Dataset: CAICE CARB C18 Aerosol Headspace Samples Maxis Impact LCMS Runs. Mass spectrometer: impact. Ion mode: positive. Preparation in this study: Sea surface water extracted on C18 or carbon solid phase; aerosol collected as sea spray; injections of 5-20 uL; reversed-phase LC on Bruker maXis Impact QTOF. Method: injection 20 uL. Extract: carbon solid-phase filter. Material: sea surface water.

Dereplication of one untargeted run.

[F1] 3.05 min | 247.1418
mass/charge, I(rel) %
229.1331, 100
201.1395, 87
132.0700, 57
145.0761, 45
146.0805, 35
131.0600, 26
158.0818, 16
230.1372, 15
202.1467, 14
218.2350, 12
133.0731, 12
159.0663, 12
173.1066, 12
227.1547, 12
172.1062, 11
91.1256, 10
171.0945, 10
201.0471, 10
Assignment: Composition C14H19N2O2+; not identified further. Class: Benzimidazoles.
Peak assignments: m/z 131.0600 C8H7N2+ | m/z 145.0761 C9H9N2+ | m/z 173.1066 C11H13N2+ loss of C3H6O2 | m/z 201.1395 C13H17N2+ loss of CH2O2 | m/z 229.1331 C14H17N2O+ loss of H2O

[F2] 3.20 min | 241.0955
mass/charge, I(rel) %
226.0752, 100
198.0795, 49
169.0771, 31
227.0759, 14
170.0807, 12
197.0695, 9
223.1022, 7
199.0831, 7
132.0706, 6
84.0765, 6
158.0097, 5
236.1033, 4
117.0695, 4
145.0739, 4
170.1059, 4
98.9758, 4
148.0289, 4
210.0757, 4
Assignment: Ion C14H13N2O2+, likely [M+H]+ of C14H12N2O2; structure open.
Peak assignments: m/z 117.0695 C9H9+ | m/z 169.0771 C11H9N2+ loss of C3H4O2 | m/z 197.0695 C12H9N2O+ loss of C2H4O
Possible structures for C14H12N2O2 [M+H]+ (probability): 2-(1H-benzimidazol-2-yl)-6-methoxyphenol, COc1cccc(-c2nc3ccccc3[nH]2)c1O 0.22 | 4-(1H-benzimidazol-2-yl)-2-methoxyphenol, COc1cc(-c2nc3ccccc3[nH]2)ccc1O 0.12 | other 0.66

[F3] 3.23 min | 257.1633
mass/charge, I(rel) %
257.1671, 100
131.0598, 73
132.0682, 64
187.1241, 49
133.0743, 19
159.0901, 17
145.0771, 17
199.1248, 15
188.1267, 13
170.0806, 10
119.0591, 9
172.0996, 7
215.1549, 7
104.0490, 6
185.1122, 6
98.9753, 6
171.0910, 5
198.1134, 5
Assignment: Composition C16H21N2O+; not identified further. Class: Benzimidazoles.
Peak assignments: m/z 104.0490 C7H6N+ | m/z 119.0591 C7H7N2+ | m/z 131.0598 C8H7N2+ | m/z 145.0771 C9H9N2+ | m/z 159.0901 C10H11N2+ loss of C6H10O | m/z 171.0910 C11H11N2+ loss of C5H10O | m/z 187.1241 C12H15N2+ loss of C4H6O | m/z 199.1248 C13H15N2+ loss of C3H6O | m/z 215.1549 C14H19N2+ loss of C2H2O | m/z 257.1671 precursor

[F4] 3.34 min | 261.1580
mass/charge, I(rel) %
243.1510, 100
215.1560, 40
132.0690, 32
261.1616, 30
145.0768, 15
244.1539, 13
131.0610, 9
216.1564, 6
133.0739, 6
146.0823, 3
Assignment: Ion C15H21N2O2+, likely [M+H]+ of C15H20N2O2; structure open.
Peak assignments: m/z 131.0610 C8H7N2+ | m/z 145.0768 C9H9N2+ | m/z 215.1560 C14H19N2+ loss of CH2O2 | m/z 243.1510 C15H19N2O+ loss of H2O | m/z 261.1616 precursor
Possible structures for C15H20N2O2 [M+H]+ (probability): O=C(O)CCCCCCCc1nc2ccccc2[nH]1 (in silico) 0.21 | other 0.79

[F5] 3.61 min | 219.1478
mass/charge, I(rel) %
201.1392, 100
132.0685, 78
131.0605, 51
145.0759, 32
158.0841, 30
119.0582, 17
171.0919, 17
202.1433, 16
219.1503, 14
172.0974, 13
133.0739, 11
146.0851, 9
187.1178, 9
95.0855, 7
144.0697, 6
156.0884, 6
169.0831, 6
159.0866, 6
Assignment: Ion C13H19N2O+, likely [M+H]+ of C13H18N2O; structure open.
Peak assignments: m/z 95.0855 C7H11+ | m/z 131.0605 C8H7N2+ loss of C5H12O | m/z 145.0759 C9H9N2+ loss of C4H10O | m/z 171.0919 C11H11N2+ loss of C2H8O | m/z 201.1392 C13H17N2+ loss of H2O | m/z 219.1503 precursor

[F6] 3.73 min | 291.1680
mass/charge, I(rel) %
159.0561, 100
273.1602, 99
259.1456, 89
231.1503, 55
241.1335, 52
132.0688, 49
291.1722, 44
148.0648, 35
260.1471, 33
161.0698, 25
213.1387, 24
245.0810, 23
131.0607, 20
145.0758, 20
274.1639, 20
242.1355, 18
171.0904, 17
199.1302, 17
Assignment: Ion C16H23N2O3+, likely [M+H]+ of C16H22N2O3; structure open.
Peak assignments: m/z 131.0607 C8H7N2+ | m/z 145.0758 C9H9N2+ | m/z 159.0561 C9H7N2O+ | m/z 161.0698 C9H9N2O+ | m/z 171.0904 C11H11N2+ | m/z 213.1387 C14H17N2+ loss of C2H6O3 | m/z 231.1503 C14H19N2O+ loss of C2H4O2 | m/z 241.1335 C15H17N2O+ loss of CH6O2 | m/z 259.1456 C15H19N2O2+ loss of CH4O | m/z 273.1602 C16H21N2O2+ loss of H2O | m/z 291.1722 precursor

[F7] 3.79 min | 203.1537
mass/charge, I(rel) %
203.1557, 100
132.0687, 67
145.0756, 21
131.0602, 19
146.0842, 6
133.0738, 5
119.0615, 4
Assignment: Ion C13H19N2+, likely [M+H]+ of C13H18N2; structure open. Class: Benzimidazoles.
Peak assignments: m/z 119.0615 C7H7N2+ loss of C6H12 | m/z 131.0602 C8H7N2+ loss of C5H12 | m/z 145.0756 C9H9N2+ loss of C4H10 | m/z 203.1557 precursor
Possible structures for C13H18N2 [M+H]+ (probability): 2-hexyl-1H-benzimidazole, CCCCCCc1nc2ccccc2[nH]1 0.46 | other 0.54

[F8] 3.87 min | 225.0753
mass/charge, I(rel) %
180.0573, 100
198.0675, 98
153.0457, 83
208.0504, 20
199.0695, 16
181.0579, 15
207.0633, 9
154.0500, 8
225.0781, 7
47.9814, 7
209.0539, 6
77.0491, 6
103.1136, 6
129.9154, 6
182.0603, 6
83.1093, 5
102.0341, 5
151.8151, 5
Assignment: Ion C12H9N4O+, likely [M+H]+ of C12H8N4O; structure open.
Peak assignments: m/z 102.0341 C7H4N+ | m/z 180.0573 C11H6N3+ loss of CH3NO | m/z 198.0675 C11H8N3O+ loss of HCN | m/z 225.0781 precursor
